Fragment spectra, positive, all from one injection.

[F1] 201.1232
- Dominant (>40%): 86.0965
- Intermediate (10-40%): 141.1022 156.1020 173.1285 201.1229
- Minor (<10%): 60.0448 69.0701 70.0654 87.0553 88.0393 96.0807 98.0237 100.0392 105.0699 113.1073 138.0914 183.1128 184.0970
Composition C9H17N2O3+; not identified further. (p = 0.98). Retention 2.0 min.
Peak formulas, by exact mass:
  60.0448 C2H6NO+
  69.0701 C5H9+
  70.0654 C4H8N+
  86.0965 C5H12N+
  87.0553 C3H7N2O+
  88.0393 C3H6NO2+
  96.0807 C6H10N+
  98.0237 C4H4NO2+
  105.0699 C8H9+ loss of CH8N2O3
  138.0914 C8H12NO+ loss of CH5NO2
  141.1022 C7H13N2O+ loss of C2H4O2
  156.1020 C8H14NO2+ loss of CH3NO
  173.1285 C8H17N2O2+ loss of CO
  183.1128 C9H15N2O2+ loss of H2O
  201.1229 precursor

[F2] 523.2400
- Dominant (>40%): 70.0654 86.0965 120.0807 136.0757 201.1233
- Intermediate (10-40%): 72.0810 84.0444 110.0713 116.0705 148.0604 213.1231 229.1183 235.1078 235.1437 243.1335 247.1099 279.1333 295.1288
C24H35N4O9+; most likely C24H34N4O9 as [M+H]+. No structure assigned. (p = 0.90). Retention 2.0 min.
Peak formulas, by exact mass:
  70.0654 C4H8N+
  72.0810 C4H10N+
  84.0444 C4H6NO+
  86.0965 C5H12N+
  110.0713 C5H8N3+
  116.0705 C5H10NO2+
  120.0807 C8H10N+
  136.0757 C8H10NO+
  148.0604 C5H10NO4+
  201.1233 C9H17N2O3+
  213.1231 C10H17N2O3+
  229.1183 C10H17N2O4+
  235.1078 C12H15N2O3+
  235.1437 C13H19N2O2+
  243.1335 C11H19N2O4+
  247.1099 C16H13N3+•
  279.1333 C14H19N2O4+
  295.1288 C14H19N2O5+

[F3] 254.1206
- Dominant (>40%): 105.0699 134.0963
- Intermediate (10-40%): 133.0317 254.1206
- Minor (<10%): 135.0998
C13H20NO2S+ fits the precursor and fragments; [M+H]+ of C13H19NO2S. Structure not assigned. Retention 2.0 min.
Peak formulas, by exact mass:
  105.0699 C8H9+
  133.0317 C5H9O2S+
  134.0963 C9H12N+
  254.1206 precursor

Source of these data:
Source given for the study: environmental samples
Instrument: Q Exactive
Preparation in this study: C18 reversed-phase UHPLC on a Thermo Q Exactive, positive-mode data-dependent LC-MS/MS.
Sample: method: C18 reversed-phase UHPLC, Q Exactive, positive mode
Title: EMP 500 Metabolomics
Repository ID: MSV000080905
